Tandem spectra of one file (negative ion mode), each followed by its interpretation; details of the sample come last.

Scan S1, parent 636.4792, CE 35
mz[112.985]=999 [C2H2NaO4-]
mz[168.028]=104 [C5H7NNaO4-]
mz[531.385]=104
mz[184.027]=103
mz[84.121]=97
mz[180.214]=97
mz[203.180]=93 [C15H23-]
Call: Composition C35H67NNaO7-; not identified further. Another ion of the same compound would help confirm this. Estimated probability 0.97. RT = 434 s

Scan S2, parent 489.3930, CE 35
mz[489.393]=999 [C31H53O4- (precursor)]
mz[177.091]=114 [C11H13O2-]
mz[112.985]=18
mz[267.268]=13 [C18H35O-]
mz[165.091]=10 [C10H13O2-]
mz[148.956]=10
mz[84.009]=8
mz[317.935]=8
mz[419.249]=7
mz[151.823]=6
Call: Composition C31H53O4-; not identified further. Estimated probability 0.97. RT = 434 s

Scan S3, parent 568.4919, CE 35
mz[522.487]=999 [C33H64NO3- (CH2O2 lost)]
mz[280.263]=213 [C18H34NO-]
mz[237.221]=60 [C16H29O-]
mz[223.205]=60 [C15H27O-]
mz[492.477]=38
mz[254.247]=37
mz[474.466]=37
mz[296.258]=36
mz[490.461]=32
mz[249.221]=24
Call: Composition C34H66NO5-; not identified further. Likely class: Sphingolipids. Estimated probability 1.00. RT = 437 s

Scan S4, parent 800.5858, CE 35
mz[754.581]=999 [C43H80NO9- (CH2O2 lost)]
mz[574.519]=123 [C37H68NO3-]
mz[112.985]=73
mz[532.701]=70
mz[250.230]=68
mz[305.015]=67 [C10H9O11-]
mz[192.054]=59
mz[147.908]=52
mz[124.131]=51
Call: Composition C44H82NO11-; not identified further. Likely class: Sphingolipids. Estimated probability 0.98. RT = 437 s

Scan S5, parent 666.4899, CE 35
mz[112.985]=999 [C2H2NaO4-]
mz[663.893]=93
mz[308.859]=92
mz[373.859]=88
mz[605.730]=86
mz[249.108]=84 [C12H18NaO4-]
mz[233.799]=81
mz[553.736]=80
mz[361.369]=79
mz[100.958]=73
Call: Composition C36H69NNaO8-; not identified further. Another ion of the same compound would help confirm this. Estimated probability 0.98. RT = 438 s

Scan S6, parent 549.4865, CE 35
mz[549.487]=999 [C35H65O4- (precursor)]
mz[267.232]=712 [C17H31O2-]
mz[281.248]=440 [C18H33O2-]
mz[299.258]=417 [C18H35O3-]
mz[139.956]=320
mz[96.078]=269
mz[125.040]=264
mz[190.967]=253
mz[250.199]=246
mz[257.011]=239
Call: Composition C35H65O4-; not identified further. Likely class: Fatty Acyls. Estimated probability 0.97. RT = 445 s

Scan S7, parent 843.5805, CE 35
mz[112.985]=999 [C2H2NaO4-]
mz[715.574]=657
mz[621.812]=70
mz[485.396]=70
mz[651.367]=63
mz[129.109]=44
mz[118.969]=41
mz[101.050]=37
mz[113.136]=34
mz[93.126]=27
Call: Composition C43H85N2NaO10P-; not identified further. Another ion of the same compound would help confirm this. Estimated probability 0.93. RT = 447 s

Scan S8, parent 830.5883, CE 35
mz[281.247]=999 [C18H33O2-]
mz[770.567]=824 [C43H81NO8P- (C2H4O2 lost)]
mz[282.136]=41 [C14H20NO5-]
mz[160.880]=38
mz[154.838]=38
mz[137.184]=37
mz[105.893]=31
mz[103.039]=25
Call: phosphatidylcholine; PC 18:1_18:1; C44H84NO8P; [M+HCOO]-. RT = 451 s

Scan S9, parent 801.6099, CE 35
mz[741.588]=999 [C42H82N2O6P- (C2H4O2 lost)]
mz[168.042]=160 [C4H11NO4P-]
mz[514.177]=27
mz[632.305]=25
mz[245.968]=23
mz[643.040]=23
mz[658.288]=22
mz[303.196]=22
mz[321.719]=21
mz[328.199]=21
Call: Fragments are those of a sphingomyelin. Mass fits SM 38:2;O2, C43H85N2O6P, as [M+HCOO]-. Only the total of carbons and double bonds is known. RT = 455 s

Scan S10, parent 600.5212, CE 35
mz[554.513]=999 [C34H68NO4- (CH2O2 lost)]
mz[296.258]=73 [C18H34NO2-]
mz[225.221]=53 [C15H29O-]
mz[554.368]=49
mz[300.288]=40 [C18H38NO2-]
mz[271.225]=40
mz[536.503]=30
mz[370.414]=24
mz[122.037]=24
mz[420.010]=23
Call: Composition C35H70NO6-; not identified further. Likely class: Sphingolipids. Estimated probability 0.98. RT = 460 s

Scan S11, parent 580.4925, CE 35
mz[504.476]=999 [C33H62NO2- (C2H4O3 lost)]
mz[266.247]=112 [C17H32NO-]
mz[175.208]=87
mz[92.863]=70
Call: Composition C35H66NO5-; not identified further. Estimated probability 0.93. RT = 462 s

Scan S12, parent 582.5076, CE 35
mz[536.503]=999 [C34H66NO3- (CH2O2 lost)]
mz[280.263]=208 [C18H34NO-]
mz[237.221]=105 [C16H29O-]
mz[506.492]=53 [C33H64NO2- (C2H4O3 lost)]
mz[254.247]=43 [C16H32NO-]
mz[263.237]=34
mz[488.482]=34
mz[296.258]=31
mz[504.477]=27
Call: Composition C35H68NO5-; not identified further. Likely class: Sphingolipids. Estimated probability 1.00. RT = 464 s

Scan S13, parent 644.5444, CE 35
mz[598.539]=999 [C36H72NO5- (CH2O2 lost)]
mz[304.912]=199
mz[253.252]=136 [C17H33O-]
mz[299.257]=122 [C18H35O3-]
mz[174.955]=104
mz[598.373]=101
mz[508.324]=91
mz[342.299]=61 [C20H40NO3-]
mz[255.232]=52 [C16H31O2-]
mz[103.087]=38
Call: Composition C37H74NO7-; not identified further. Likely class: Sphingolipids. Estimated probability 0.99. RT = 468 s

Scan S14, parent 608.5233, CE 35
mz[562.518]=999 [C36H68NO3- (CH2O2 lost)]
mz[308.294]=158 [C20H38NO-]
mz[306.279]=82 [C20H36NO-]
mz[532.509]=63 [C35H66NO2- (C2H4O3 lost)]
mz[514.498]=47 [C35H64NO- (C2H6O4 lost)]
mz[530.493]=38
mz[263.236]=38
mz[265.252]=37
mz[235.205]=34
mz[282.279]=32
Call: Composition C37H70NO5-; not identified further. Estimated probability 1.00. RT = 470 s

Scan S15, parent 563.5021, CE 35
mz[281.247]=999 [C18H33O2-]
mz[563.502]=480 [C36H67O4- (precursor)]
mz[299.258]=148 [C18H35O3-]
Call: Composition C36H67O4-; not identified further. Likely class: Fatty Acyls. Estimated probability 0.96. RT = 472 s

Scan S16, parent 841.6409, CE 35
mz[781.619]=999 [C45H86N2O6P- (C2H4O2 lost)]
mz[795.560]=263
mz[705.042]=119
mz[168.042]=111 [C4H11NO4P-]
mz[777.553]=104
mz[297.812]=104
mz[328.358]=95 [C21H46NO-]
mz[379.253]=94
mz[142.072]=78
mz[149.879]=74
Call: Composition C47H90N2O8P-; not identified further. Estimated probability 0.99. RT = 476 s

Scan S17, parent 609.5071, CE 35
mz[281.247]=999 [C18H33O2-]
mz[563.502]=815 [C36H67O4- (CH2O2 lost)]
mz[299.258]=174 [C18H35O3-]
Call: Composition C37H69O6-; not identified further. Likely class: Fatty Acyls. Estimated probability 0.95. RT = 483 s

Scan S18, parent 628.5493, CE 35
mz[582.544]=999 [C36H72NO4- (CH2O2 lost)]
mz[267.232]=126 [C17H31O2-]
mz[283.263]=93 [C18H35O2-]
mz[326.303]=92 [C20H40NO2-]
mz[338.305]=91 [C21H40NO2-]
mz[439.031]=59
mz[308.295]=59 [C20H38NO-]
mz[563.021]=55
mz[255.233]=51 [C16H31O2-]
mz[222.108]=51
Call: Composition C37H74NO6-; not identified further. Likely class: Sphingolipids. Estimated probability 1.00. RT = 486 s

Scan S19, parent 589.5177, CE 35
mz[307.263]=999 [C20H35O2-]
mz[589.518]=583 [C38H69O4- (precursor)]
mz[281.247]=221 [C18H33O2-]
mz[299.258]=153 [C18H35O3-]
mz[112.985]=135
mz[174.955]=43
mz[583.721]=41
mz[452.275]=41
mz[96.070]=33
mz[125.168]=33
Call: Composition C38H69O4-; not identified further. Likely class: Fatty Acyls. Estimated probability 0.99. RT = 487 s

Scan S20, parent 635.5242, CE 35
mz[307.263]=999 [C20H35O2-]
mz[589.518]=928 [C38H69O4- (CH2O2 lost)]
mz[299.258]=183 [C18H35O3-]
mz[281.248]=170 [C18H33O2-]
mz[84.009]=75
mz[457.702]=41
mz[244.746]=40
mz[120.952]=40
mz[300.916]=36
mz[387.434]=36
Call: Composition C39H71O6-; not identified further. Likely class: Fatty Acyls. Another ion of the same compound would help confirm this. Estimated probability 0.90. RT = 489 s

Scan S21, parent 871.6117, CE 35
mz[112.985]=999 [C2H2NaO4-]
mz[743.605]=717
mz[388.380]=167 [C23H50NO3-]
mz[232.120]=150
mz[271.968]=146
mz[198.782]=143
mz[168.042]=142
mz[207.130]=119
mz[124.942]=101
mz[107.883]=96
Call: Composition C45H89N2NaO10P-; not identified further. Another ion of the same compound would help confirm this. Estimated probability 0.97. RT = 499 s

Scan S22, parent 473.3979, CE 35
mz[473.398]=999 [C31H53O3- (precursor)]
mz[204.151]=28
mz[249.148]=26 [C15H21O3-]
mz[205.158]=19 [C14H21O-]
mz[165.091]=6 [C10H13O2-]
mz[179.070]=6 [C10H11O3-]
mz[207.138]=5 [C13H19O2-]
Call: Ion C31H53O3-, likely [M-H]- of C31H54O3; structure open. Likely class: Benzene and substituted derivatives. Estimated probability 0.99. RT = 499 s.
Structure candidates for C31H54O3 [M-H]-, most likely first: hexadecyl 3,5-ditert-butyl-4-hydroxybenzoate, CCCCCCCCCCCCCCCCOC(=O)c1cc(C(C)(C)C)c(O)c(C(C)(C)C)c1: 0.46; hexadecyl 3,5-dibutyl-4-hydroxybenzoate, CCCCCCCCCCCCCCCCOC(=O)c1cc(CCCC)c(O)c(CCCC)c1: 0.12; hexadecyl 4-hydroxy-3,5-bis(2-methylpropyl)benzoate, CCCCCCCCCCCCCCCCOC(=O)c1cc(CC(C)C)c(O)c(CC(C)C)c1: 0.04; none of these: 0.38

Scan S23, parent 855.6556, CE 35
mz[795.635]=999 [C46H88N2O6P- (C2H4O2 lost)]
mz[168.042]=142 [C4H11NO4P-]
Call: Lipid SM 42:3;O2 (C47H91N2O6P, [M+HCOO]-); chains and positions are not fixed. Estimated probability 0.98. RT = 500 s

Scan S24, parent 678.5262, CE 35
mz[112.985]=999 [C2H2NaO4-]
mz[110.975]=31
mz[670.742]=27
mz[584.462]=27
mz[403.177]=27
mz[396.258]=25
mz[190.967]=25
mz[187.999]=25
mz[92.012]=24
Call: Composition C38H73NNaO7-; not identified further. Another ion of the same compound would help confirm this. Estimated probability 0.98. RT = 513 s

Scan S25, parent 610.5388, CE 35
mz[564.534]=999 [C36H70NO3- (CH2O2 lost)]
mz[308.294]=231 [C20H38NO-]
mz[265.252]=68 [C18H33O-]
mz[237.221]=55 [C16H29O-]
mz[282.279]=46 [C18H36NO-]
mz[534.523]=41 [C35H68NO2- (C2H4O3 lost)]
mz[263.237]=39
mz[516.513]=37
mz[532.507]=36
mz[283.263]=33
Call: Composition C37H72NO5-; not identified further. Likely class: Sphingolipids. Estimated probability 1.00. RT = 514 s

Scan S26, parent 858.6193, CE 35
mz[295.262]=999 [C19H35O2-]
mz[798.598]=802 [C45H85NO8P- (C2H4O2 lost)]
mz[794.558]=189
mz[776.544]=72 [C41H79NO10P- (C6H10 lost)]
mz[168.042]=55 [C4H11NO4P-]
mz[520.335]=49 [C26H51NO7P-]
mz[858.617]=42 [C47H89NO10P- (precursor)]
mz[221.153]=34
mz[763.180]=34
mz[841.213]=32
Call: Lipid: PC 19:1_19:1 (C46H88NO8P, [M+HCOO]-). RT = 515 s

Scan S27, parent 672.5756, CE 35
mz[626.571]=999 [C38H76NO5- (CH2O2 lost)]
mz[327.290]=62 [C20H39O3-]
mz[299.258]=54 [C18H35O3-]
mz[253.252]=52 [C17H33O-]
mz[281.283]=48 [C19H37O-]
mz[283.263]=48 [C18H35O2-]
mz[370.330]=43 [C22H44NO3-]
mz[382.331]=36
mz[106.999]=36
mz[255.231]=34
Call: Composition C39H78NO7-; not identified further. Likely class: Sphingolipids. Estimated probability 1.00. RT = 516 s

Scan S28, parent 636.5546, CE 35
mz[590.549]=999 [C38H72NO3- (CH2O2 lost)]
mz[336.325]=226 [C22H42NO-]
mz[293.284]=54 [C20H37O-]
mz[113.886]=32
mz[310.309]=30
mz[542.529]=30
mz[199.996]=27
mz[235.205]=26
mz[96.869]=25
Call: Composition C39H74NO5-; not identified further. Likely class: Fatty Acyls. Estimated probability 1.00. RT = 517 s

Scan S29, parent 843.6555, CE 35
mz[783.635]=999 [C45H88N2O6P- (C2H4O2 lost)]
mz[168.042]=115 [C4H11NO4P-]
Call: sphingomyelin; SM 41:2;O2; C46H91N2O6P; [M+HCOO]-. RT = 519 s

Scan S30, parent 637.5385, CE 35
mz[309.279]=999 [C20H37O2-]
mz[591.534]=856 [C38H71O4- (CH2O2 lost)]
mz[281.247]=235 [C18H33O2-]
mz[299.258]=135 [C18H35O3-]
mz[112.985]=29
Call: Composition C39H73O6-; not identified further. Likely class: Fatty Acyls. Estimated probability 0.98. RT = 525 s

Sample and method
Sample origin: Homo sapiens
Acquired on: Obitrap ID-X Tribrid
Study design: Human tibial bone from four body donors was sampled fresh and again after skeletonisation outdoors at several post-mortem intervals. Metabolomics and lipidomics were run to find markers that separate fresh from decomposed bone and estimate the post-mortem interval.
Time: 790 days post-mortem
Method: HILIC, negative ESI, metabolomics
Decomposition stage: Skeletonised
Material: tibial bone
Clinical group: deceased body donor
Data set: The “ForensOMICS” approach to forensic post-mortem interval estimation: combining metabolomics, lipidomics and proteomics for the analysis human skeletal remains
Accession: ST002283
